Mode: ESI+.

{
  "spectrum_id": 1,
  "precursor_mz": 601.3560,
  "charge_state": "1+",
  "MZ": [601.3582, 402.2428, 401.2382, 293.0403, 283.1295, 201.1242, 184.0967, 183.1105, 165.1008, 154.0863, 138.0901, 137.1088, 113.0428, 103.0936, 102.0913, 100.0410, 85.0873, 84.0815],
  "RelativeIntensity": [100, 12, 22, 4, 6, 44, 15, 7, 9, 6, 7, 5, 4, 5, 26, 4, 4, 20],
  "label": ["C27H49N6O9+ precursor", "C15H36N3O9+", "", "", "", "C9H17N2O3+", "C9H14NO3+", "C4H15N4O4+", "", "C8H12NO2+", "", "C8H13N2+", "", "", "C5H12NO+", "C4H6NO2+", "", "C5H10N+"]
}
deferrioxamine E, O=C1CCC(O)=NCCCCCN(O)C(=O)CCC(O)=NCCCCCN(O)C(=O)CCC(O)=NCCCCCN1O; C27H48N6O9, [M+H]+. No standard was run. Likely class: Macrolactams. Estimated probability 0.92. Elutes at 129 s.
Candidates for C27H48N6O9 [M+H]+, with the chance of each: deferrioxamine E, O=C1CCC(O)=NCCCCCN(O)C(=O)CCC(O)=NCCCCCN(O)C(=O)CCC(O)=NCCCCCN1O (92%) | none of these (8%)

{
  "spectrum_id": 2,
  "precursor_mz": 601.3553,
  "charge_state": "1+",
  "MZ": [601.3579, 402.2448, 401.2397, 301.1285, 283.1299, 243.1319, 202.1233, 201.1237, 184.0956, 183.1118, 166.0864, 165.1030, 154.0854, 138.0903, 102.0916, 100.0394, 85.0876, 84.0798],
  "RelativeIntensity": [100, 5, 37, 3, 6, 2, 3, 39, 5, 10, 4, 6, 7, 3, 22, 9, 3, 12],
  "label": ["C27H49N6O9+ precursor", "", "", "", "", "", "C13H16NO+", "C9H17N2O3+", "", "C9H15N2O2+", "C9H12NO2+", "C9H13N2O+", "C8H12NO2+", "C8H12NO+", "C5H12NO+", "C4H6NO2+", "", "C5H10N+"]
}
deferrioxamine E, O=C1CCC(O)=NCCCCCN(O)C(=O)CCC(O)=NCCCCCN(O)C(=O)CCC(O)=NCCCCCN1O; C27H48N6O9, [M+H]+. No standard was run. Likely class: Macrolactams. Estimated probability 0.94. Elutes at 127 s.
Candidates for C27H48N6O9 [M+H]+, with the chance of each: deferrioxamine E, O=C1CCC(O)=NCCCCCN(O)C(=O)CCC(O)=NCCCCCN(O)C(=O)CCC(O)=NCCCCCN1O (94%) | none of these (6%)

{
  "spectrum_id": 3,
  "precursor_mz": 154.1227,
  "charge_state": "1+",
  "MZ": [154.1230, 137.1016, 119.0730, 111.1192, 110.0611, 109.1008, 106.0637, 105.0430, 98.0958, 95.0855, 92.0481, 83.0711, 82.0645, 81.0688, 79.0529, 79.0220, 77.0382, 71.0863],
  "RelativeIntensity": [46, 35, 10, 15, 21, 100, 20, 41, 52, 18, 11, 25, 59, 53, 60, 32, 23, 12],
  "label": ["C9H16NO+ precursor", "", "", "", "C6H8NO+", "C8H13+", "C7H8N+", "", "C6H12N+", "C7H11+", "C6H6N+", "", "C5H8N+", "C6H9+", "C6H7+", "", "C6H5+", "C5H11+"]
}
Composition C9H16NO+; not identified further. Estimated probability 0.95. Elutes at 132 s.

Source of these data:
MS platform: Maxis II HD Bruker q-TOF
Material: 3-benzyl-2,3,6,7,8,8a-hexahydropyrrolo[1,2-a]pyrazine-1,4-dione
Run type: standard
Project: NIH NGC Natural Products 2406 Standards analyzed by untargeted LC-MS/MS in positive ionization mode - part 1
